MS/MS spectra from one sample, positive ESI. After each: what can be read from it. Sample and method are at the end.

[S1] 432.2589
69.0700:38[C5H9+] 81.0699:81[C6H9+] 85.0285:26[C4H5O2+] 93.0696:40[C7H9+] 95.0854:91[C7H11+] 105.0699:50[C8H9+] 107.0854:52[C8H11+] 109.1011:79[C8H13+] 119.0854:47[C9H11+] 121.1013:41[C9H13+] 122.0268:24 123.1168:55[C9H15+] 133.1011:56[C10H13+] 135.1166:29[C10H15+] 141.0182:61[C6H5O4+] 147.1166:100[C11H15+] 161.1325:30[C12H17+] 203.1790:73[C15H23+]
Interpretation: Likely formula C21H34O8 ([M+NH4]+, ion C21H38NO8+). Retention 4.9 min.

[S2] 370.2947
55.0549:6[C4H7+] 60.0812:22[C3H10N+] 67.0544:4[C5H7+] 69.0701:53[C5H9+] 81.0700:6[C6H9+] 83.0855:8[C6H11+] 84.0807:5[C5H10N+] 85.0284:86[C4H5O2+] 97.1012:39[C7H13+] 111.1167:39[C8H15+] 145.0491:5[C6H9O4+] 167.1795:21[C12H23+] 209.1896:7[C14H25O+ loss of C7H15NO3] 262.8639:5 343.8497:5 353.1810:4 370.2954:100[precursor]
Interpretation: Composition C21H40NO4+; not identified further. Retention 5.4 min.

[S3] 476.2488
81.0699:12[C6H9+] 95.0853:14[C7H11+] 119.0857:12[C9H11+] 121.1012:8[C9H13+] 123.1167:9[C9H15+] 131.0854:10[C10H11+] 133.1012:14[C10H13+] 145.1011:11[C11H13+] 147.1171:8[C11H15+] 165.0911:7[C10H13O2+] 177.0908:15[C11H13O2+] 191.1064:11[C12H15O2+] 201.1635:35[C15H21+] 219.1748:16[C15H23O+] 229.1582:10[C16H21O+] 247.1689:68[C16H23O2+] 265.1793:100[C16H25O3+] 283.1891:14[C16H27O4+ loss of C6H11NO6]
Interpretation: Likely formula C22H34O10 ([M+NH4]+, ion C22H38NO10+). Retention 4.8 min.

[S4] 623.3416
99.0441:3 119.0860:2 121.1008:3 141.0182:2 145.1010:7[C11H13+] 147.1163:11[C11H15+] 159.1170:12[C12H15+] 161.1326:7[C12H17+] 173.1328:9[C13H17+] 255.2103:100[C19H27+] 256.2142:8 273.2206:25[C19H29O+] 274.2231:2 411.2906:3 429.3014:5[C27H41O4+ loss of C6H10O7] 449.2552:10[C25H37O7+ loss of C8H14O4]
Interpretation: Likely formula C33H50O11 ([M+H]+, ion C33H51O11+). Retention 5.4 min.
Possible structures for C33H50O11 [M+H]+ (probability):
  CC1C2C(CC3C4CCC5CC(OC6OC(C(=O)O)C(O)C(O)C6O)CCC5(C)C4CCC32C)OC12CCC(C(=O)O)CO2 (in silico): 14%
  something else: 86%

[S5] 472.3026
67.0545:4[C5H7+] 79.0542:2[C6H7+] 81.0700:10[C6H9+] 93.0699:2[C7H9+] 95.0855:6[C7H11+] 97.1011:2[C7H13+] 107.0857:2[C8H11+] 109.1011:5[C8H13+] 114.0661:5 121.1012:2[C9H13+] 123.1169:6[C9H15+] 125.0962:2[C8H13O+] 139.1116:2[C9H15O+] 147.1168:2[C11H15+] 279.2307:9[C18H31O2+ loss of C8H12NNaO3] 295.1884:2[C15H28NaO4+ loss of C11H15NO] 454.2925:30[C26H41NNaO4+ loss of H2O] 472.3030:100[precursor]
Interpretation: Likely formula C26H43NO5 ([M+Na]+, ion C26H43NNaO5+). Retention 4.8 min.

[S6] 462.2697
81.0700:19[C6H9+] 93.0698:17[C7H9+] 95.0853:17[C7H11+] 107.0853:22[C8H11+] 109.1011:16[C8H13+] 119.0854:51[C9H11+] 121.1013:17[C9H13+] 123.1169:13[C9H15+] 135.0805:18[C9H11O+] 141.0180:13[C6H5O4+] 153.0908:13[C9H13O2+] 191.1792:22[C14H23+] 209.1171:100[C12H17O3+] 215.1798:36[C16H23+] 233.1897:30[C16H25O+] 251.1278:43[C14H19O4+] 251.2000:66[C16H27O2+] 409.1489:18
Interpretation: Likely formula C22H36O9 ([M+NH4]+, ion C22H40NO9+). Retention 4.7 min.

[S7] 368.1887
67.0546:10[C5H7+] 79.0543:14[C6H7+] 81.0698:14[C6H9+] 86.0059:12[C3H4NS+] 91.0542:12[C7H7+] 93.0700:15[C7H9+] 95.0853:13[C7H11+] 105.0697:12[C8H9+] 107.0852:10[C8H11+] 116.0705:29[C5H10NO2+] 119.0853:12[C9H11+] 131.0854:11[C10H11+] 132.0112:69[C4H6NO2S+] 151.1117:46[C10H15O+] 192.0324:10[C6H10NO4S+ loss of C13H20] 308.1664:39[C17H26NO2S+ loss of C2H4O2] 322.1827:30[C18H28NO2S+ loss of CH2O2] 368.1886:100[precursor]
Interpretation: Likely formula C19H29NO4S ([M+H]+, ion C19H30NO4S+). Retention 4.7 min.

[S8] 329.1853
60.0812:3[C3H10N+] 67.0541:4[C5H7+] 81.0699:10[C6H9+] 84.0807:14[C5H10N+] 85.0285:51[C4H5O2+] 86.0966:3[C5H12N+] 95.0854:3[C7H11+] 130.0866:3[C6H12NO2+ loss of C13H13NO] 158.0962:24[C11H12N+ loss of C8H13NO3] 224.1430:58[C16H18N+ loss of C3H7NO3] 226.1577:4 238.1098:6 242.1524:9 257.1198:4 287.1750:38[C17H23N2O2+ loss of C2H2O] 292.1230:3 298.1303:6 329.1855:100[precursor]
Interpretation: Composition C19H25N2O3+; not identified further. Likely class: Carboxylic acids and derivatives. Retention 4.9 min.

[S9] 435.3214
61.0401:67 81.0701:26[C6H9+] 93.0700:7[C7H9+] 95.0857:14[C7H11+] 107.0855:15[C8H11+] 109.1012:14[C8H13+] 121.1007:12[C9H13+] 135.1168:16[C10H15+] 147.1168:11[C11H15+] 149.1323:13[C11H17+] 175.1481:11[C13H19+] 195.1380:12[C12H19O2+] 215.1790:11[C16H23+] 229.1962:6 243.2103:12[C18H27+ loss of C7H16N2O4] 339.2690:18[C24H35O+ loss of CH8N2O3] 357.2791:100[C24H37O2+ loss of CH6N2O2] 358.2816:13
Interpretation: Level 3: related to the [M+H]+ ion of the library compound, CC(=O)NNC1CCC2(C)C(C1)CC(O)C1C2CCC2(C)C(C(C)CCC(=O)O)CCC12, with -CH2 (-14.0157 Da). That gives C25H42N2O4 ([M+H]+). The link is tentative. Retention 5.0 min.

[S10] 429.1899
69.0337:15[C4H5O+] 81.0335:7[C5H5O+] 85.0283:6[C4H5O2+] 105.0696:5[C8H9+] 107.0856:2 119.0854:69[C9H11+] 120.0887:2 129.0545:5[C6H9O3+] 133.0647:100[C9H9O+] 134.0682:4 135.0803:5[C9H11O+] 147.0653:8[C6H11O4+]
Interpretation: Composition C24H29O7+; not identified further. Retention 5.0 min.

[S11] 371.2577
81.0699:9[C6H9+] 93.0697:10[C7H9+] 95.0854:10[C7H11+] 107.0854:9[C8H11+] 119.0855:8[C9H11+] 145.1010:8[C11H13+] 157.1013:11[C12H13+] 159.1165:8[C12H15+] 183.1162:8[C14H15+ loss of C10H20O3] 197.1324:13[C15H17+ loss of C9H18O3] 209.1332:10[C16H17+ loss of C8H18O3] 211.1478:14[C16H19+ loss of C8H16O3] 227.1430:10[C16H19O+ loss of C8H16O2] 317.2259:18[C24H29+ loss of 3 H2O] 335.2363:58[C24H31O+ loss of 2 H2O] 353.2473:100[C24H33O2+ loss of H2O] 354.2507:9 371.2578:65[precursor]
Interpretation: Composition C24H35O3+; not identified further. Retention 4.6 min.

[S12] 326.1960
67.0546:17[C5H7+] 81.0700:22[C6H9+] 83.0853:6[C6H11+] 84.0443:46[C4H6NO+] 91.0543:7[C7H7+] 93.0696:16[C7H9+] 95.0855:32[C7H11+] 102.0550:32[C4H8NO2+] 107.0854:9[C8H11+] 109.1012:8[C8H13+] 119.0853:9[C9H11+] 130.0497:100[C5H8NO3+ loss of C12H20O2] 133.1013:9[C10H13+ loss of C7H15NO5] 148.0602:71[C5H10NO4+ loss of C12H18O] 161.1325:17[C12H17+ loss of C5H11NO5] 215.1793:7 245.1908:7 326.1972:7[precursor]
Interpretation: Level 3: related to the [M+H-H2O]+ ion of 3-hydroxylauroyl glutamic acid, CCCCCCCCCC(O)CC(=O)NC(CCC(=O)O)C(=O)O, with -H2 (-2.0157 Da). Ion formula C17H28NO5+. The formula is firmer than the structure. Retention 5.0 min.

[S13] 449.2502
81.0699:2 118.0091:2 126.0287:2 133.0646:5[C9H9O+] 137.0971:1 141.0166:2 145.1007:2 155.9674:2 169.0482:2 185.0419:2 248.9716:2 309.2560:2 366.8768:2 414.2957:3 431.2397:71[C23H36NaO6+ loss of H2O] 432.2428:6 449.2508:100[precursor]
Interpretation: Likely formula C23H38O7 ([M+Na]+, ion C23H38NaO7+). Retention 5.1 min.
Possible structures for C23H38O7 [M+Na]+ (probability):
  CCCCCC(O)C=CC1C2CC(OO2)C1CC=CCCCC(=O)OCC(O)CO: 10%
  2-glyceryl-prostaglandin H2, CCCCCC(O)C=CC1C2CC(OO2)C1CC=CCCCC(=O)OC(CO)CO: 7%
  Prostaglandin E2-1-glyceryl ester, CCCCCC(O)C=CC1C(O)CC(=O)C1CC=CCCCC(=O)OCC(O)CO: 5%
  something else: 78%

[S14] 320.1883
55.0547:23[C4H7+] 57.0703:21[C4H9+] 69.0702:47[C5H9+] 81.0700:60[C6H9+] 83.0855:55[C6H11+] 93.0698:37[C7H9+] 95.0853:44[C7H11+] 97.1010:23[C7H13+] 107.0855:53[C8H11+] 109.1012:32[C8H13+] 121.1012:30[C9H13+ loss of C6H17NO4S] 123.1165:27[C9H15+ loss of C6H15NO4S] 125.0958:24[C8H13O+ loss of C7H17NO3S] 163.1480:100[C12H19+ loss of C3H11NO4S] 171.1197:27[C10H19S+ loss of C5H11NO4] 181.1586:79[C12H21O+ loss of C3H9NO3S] 199.1692:24[C12H23O2+ loss of C3H7NO2S] 303.1608:41
Interpretation: Likely formula C15H29NO4S ([M+H]+, ion C15H30NO4S+). Retention 4.6 min.
Possible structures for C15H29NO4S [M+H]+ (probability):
  CCCCCCCCCC(CC(=O)O)SCC(N)C(=O)O (in silico): 18%
  something else: 82%

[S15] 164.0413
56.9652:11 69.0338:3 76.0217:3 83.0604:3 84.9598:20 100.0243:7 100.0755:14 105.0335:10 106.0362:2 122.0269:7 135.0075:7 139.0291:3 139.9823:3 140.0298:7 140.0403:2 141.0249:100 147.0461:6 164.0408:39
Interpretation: Unknown. Retention 5.4 min.

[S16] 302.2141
67.0545:18[C5H7+] 69.0701:19[C5H9+] 81.0700:40[C6H9+] 83.0855:20[C6H11+] 85.0285:15[C4H5O2+] 93.0698:16[C7H9+] 95.0855:49[C7H11+] 97.1011:15[C7H13+] 107.0853:14[C8H11+ loss of C8H21NO2S] 109.1011:53[C8H13+ loss of C8H19NO2S] 119.0854:17[C9H11+ loss of C7H21NO2S] 123.1165:16[C9H15+ loss of C7H17NO2S] 133.1011:26[C10H13+ loss of C6H19NO2S] 163.1477:12[C12H19+ loss of C4H13NO2S] 165.1637:100[C12H21+ loss of C4H11NO2S] 189.1637:65[C14H21+ loss of C2H11NO2S] 207.1743:36[C14H23O+ loss of C2H9NOS] 285.1878:17[C16H29O2S+ loss of NH3]
Interpretation: Best ion formula, uncertain: C16H32NO2S+. Retention 5.1 min.

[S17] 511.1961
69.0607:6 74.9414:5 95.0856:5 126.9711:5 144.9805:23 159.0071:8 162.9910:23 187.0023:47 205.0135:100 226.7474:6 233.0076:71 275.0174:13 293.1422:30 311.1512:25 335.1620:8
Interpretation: No annotation. Retention 5.4 min.

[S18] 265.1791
67.0545:28[C5H7+ loss of C11H18O3] 79.0543:37[C6H7+ loss of C10H18O3] 81.0700:61[C6H9+ loss of C10H16O3] 87.0441:63[C4H7O2+ loss of C12H18O] 93.0698:93[C7H9+ loss of C9H16O3] 95.0855:76[C7H11+ loss of C9H14O3] 107.0854:54[C8H11+ loss of C8H14O3] 115.0389:34[C5H7O3+ loss of C11H18] 131.0856:29[C10H11+ loss of C6H14O3] 135.1167:100[C10H15+ loss of C6H10O3] 145.1012:29[C11H13+ loss of C5H12O3] 149.1324:36[C11H17+ loss of C5H8O3] 163.0025:61 187.1478:71[C14H19+ loss of C2H6O3] 205.1584:28[C14H21O+ loss of C2H4O2] 229.1584:30[C16H21O+ loss of 2 H2O] 247.1691:83[C16H23O2+ loss of H2O] 265.1791:45[precursor]
Interpretation: Composition C16H25O3+; not identified further. Retention 4.6 min.

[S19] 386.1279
81.0699:2[C6H9+] 90.0550:2[C3H8NO2+] 92.0494:2[C6H6N+] 106.0649:4[C7H8N+] 108.0443:4[C6H6NO+] 115.0853:2 156.0113:7[C6H6NO2S+] 229.1082:42[C12H13N4O+ loss of C6H7NO2S] 230.1160:19[C12H14N4O+•] 231.1239:29[C12H15N4O+ loss of C6H5NO2S] 245.1043:2 253.9067:2 293.0685:3 310.2267:3 311.2002:2 320.1502:4[C18H18N5O+ loss of H2O2S] 369.2424:9 386.1283:100[precursor]
Interpretation: Likely formula C18H19N5O3S ([M+H]+, ion C18H20N5O3S+). Retention 5.1 min.

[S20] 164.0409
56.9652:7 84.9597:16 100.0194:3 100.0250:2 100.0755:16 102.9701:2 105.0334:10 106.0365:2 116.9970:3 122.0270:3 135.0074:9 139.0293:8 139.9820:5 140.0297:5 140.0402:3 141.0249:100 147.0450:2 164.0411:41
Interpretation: No confident match or formula. Retention 4.9 min.

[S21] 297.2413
55.0547:24[C4H7+] 61.0400:56 67.0545:65[C5H7+] 69.0701:36[C5H9+] 81.0700:100[C6H9+] 83.0856:21[C6H11+] 93.0699:26[C7H9+] 95.0855:89[C7H11+] 97.1012:41[C7H13+] 107.0851:31[C8H11+ loss of C10H22O3] 109.1011:50[C8H13+ loss of C10H20O3] 121.1013:25[C9H13+ loss of C9H20O3] 123.1168:39[C9H15+ loss of C9H18O3] 125.0960:31[C8H13O+ loss of C10H20O2] 135.1168:32[C10H15+ loss of C8H18O3] 137.1324:21[C10H17+ loss of C8H16O3] 261.2210:29[C18H29O+ loss of 2 H2O] 279.2313:78[C18H31O2+ loss of H2O]
Interpretation: Composition C18H33O3+; not identified further. Retention 4.9 min.

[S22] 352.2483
60.0812:11[C3H10N+] 79.0544:5[C6H7+] 81.0699:11[C6H9+] 85.0284:100[C4H5O2+] 93.0695:12[C7H9+] 95.0854:7[C7H11+] 99.0438:3 107.0854:14[C8H11+] 121.1011:5[C9H13+] 123.1167:2 135.1167:5[C10H15+] 149.1324:11[C11H17+] 163.1480:8[C12H19+ loss of C8H15NO4] 165.1274:3 191.1425:4[C13H19O+ loss of C7H15NO3] 202.1065:2 293.1740:8[C17H25O4+ loss of C3H9N] 352.2485:48[precursor]
Interpretation: acylcarnitine; CAR 13:3; C20H33NO4; [M+H]+. Retention 4.7 min.

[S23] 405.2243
95.0848:2 123.1163:2 143.0941:2 202.1083:2 245.8688:2 262.0826:2 387.2136:63[C21H32NaO5+ loss of H2O] 388.2162:2 405.2243:100[precursor]
Interpretation: Likely formula C21H34O6 ([M+Na]+, ion C21H34NaO6+). Retention 5.0 min.

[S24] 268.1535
69.0702:2 81.0700:5[C6H9+ loss of C8H13NO4] 95.0854:3 135.0439:2 135.1169:5[C10H15+ loss of C4H7NO4] 151.0753:3 165.0909:10[C10H13O2+ loss of C4H9NO2] 189.1272:3 191.1062:6[C12H15O2+ loss of C2H7NO2] 193.0859:3 207.1378:5[C13H19O2+ loss of CH3NO2] 208.1330:100[C12H18NO2+ loss of C2H4O2] 209.1177:3 209.1362:4 225.1476:3 250.1436:18[C14H20NO3+ loss of H2O] 268.1545:12[precursor]
Interpretation: Best ion formula, uncertain: C14H22NO4+. Retention 4.8 min.

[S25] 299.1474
61.0402:11 67.0546:6[C5H7+] 69.0338:75[C4H5O+] 69.0700:6[C5H9+] 81.0700:6[C6H9+] 83.0493:30[C5H7O+] 85.0284:34[C4H5O2+] 91.0543:6[C7H7+] 99.0440:7[C5H7O2+] 107.0855:58[C8H11+ loss of C7H12O6] 111.0439:24[C6H7O2+ loss of C9H16O4] 119.0854:6[C9H11+ loss of C6H12O6] 122.0717:6 129.0545:41[C6H9O3+ loss of C9H14O3] 135.0803:100[C9H11O+ loss of C6H12O5] 147.0651:11[C6H11O4+ loss of C9H12O2] 165.0760:8[C6H13O5+ loss of C9H10O] 190.0615:5
Interpretation: Likely formula C15H22O6 ([M+H]+, ion C15H23O6+). Retention 5.5 min.
Possible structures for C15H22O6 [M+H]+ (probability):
  Cc1ccc(C2OCC(O)C(C(O)C(O)CO)O2)cc1C: 14%
  Cc1ccc(C2OC(CO)C(O)C(C(O)CO)O2)cc1C: 11%
  Cc1ccc(C2OCC(O)C(C(O)C(O)CO)O2)c(C)c1: 5%
  something else: 70%

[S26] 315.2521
61.0400:12 67.0546:35[C5H7+] 69.0701:17[C5H9+] 81.0700:57[C6H9+] 83.0855:13[C6H11+] 85.0285:17 93.0697:16[C7H9+] 95.0854:47[C7H11+] 97.1012:15[C7H13+] 105.0334:15[C7H5O+] 107.0854:14[C8H11+] 109.1011:25[C8H13+] 121.1010:20[C9H13+ loss of C9H22O4] 123.1166:25[C9H15+ loss of C9H20O4] 135.1171:14[C10H15+ loss of C8H20O4] 139.1116:13 149.0596:100 279.2310:41[C18H31O2+ loss of 2 H2O]
Interpretation: Level 3: C18H34O4 | [M+H]+ | FA 18:1;O2 or isomer. Retention 4.9 min.

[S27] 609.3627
85.0649:5[C5H9O+] 95.0856:4[C7H11+] 113.0594:4 119.0858:4 141.0181:3 143.1070:3 145.1014:8[C11H13+] 147.1168:12[C11H15+] 159.1167:8[C12H15+] 161.1322:7[C12H17+] 173.1327:10[C13H17+] 194.1174:11 255.2102:100[C19H27+] 256.2134:10 273.2206:21[C19H29O+] 397.3093:8[C27H41O2+] 415.3197:4 449.2524:14[C25H37O7+ loss of C8H16O3]
Interpretation: Likely formula C33H52O10 ([M+H]+, ion C33H53O10+). Retention 5.5 min.

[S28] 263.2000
69.0702:30[C5H9+ loss of C12H18O2] 81.0700:69[C6H9+ loss of C11H18O2] 93.0698:42[C7H9+ loss of C10H18O2] 95.0855:100[C7H11+ loss of C10H16O2] 107.0854:33[C8H11+ loss of C9H16O2] 109.1010:34[C8H13+ loss of C9H14O2] 119.0856:26[C9H11+ loss of C8H16O2] 121.1012:30[C9H13+ loss of C8H14O2] 123.1166:11[C9H15+ loss of C8H12O2] 133.1011:24[C10H13+ loss of C7H14O2] 135.1169:24[C10H15+ loss of C7H12O2] 137.1323:88[C10H17+ loss of C7H10O2] 147.1169:43[C11H15+ loss of C6H12O2] 149.0962:13[C10H13O+ loss of C7H14O] 161.1325:12[C12H17+ loss of C5H10O2] 189.0912:27 203.1798:30[C15H23+ loss of C2H4O2] 263.1998:25[precursor]
Interpretation: Composition C17H27O2+; not identified further. Retention 4.7 min.

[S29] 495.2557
69.0700:2 79.0543:3 81.0700:3 93.0697:3 95.0854:4 107.0855:3 121.1007:3 123.1162:2 163.1480:10[C12H19+] 199.0212:10[C6H8NaO6+] 205.1584:2 217.0310:2 301.1833:13 302.1834:3 319.2238:100[C18H32NaO3+ loss of C6H8O6] 320.2261:7 476.2697:8 495.2569:14[precursor]
Interpretation: Likely formula C24H40O9 ([M+Na]+, ion C24H40NaO9+). Retention 5.1 min.

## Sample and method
Source: Homo sapiens
Instrument: Q Exactive
This injection: material: urine; method: C18 RP-UHPLC, positive mode, Q Exactive
Data set: IIN - Seed Urine Data
Accession: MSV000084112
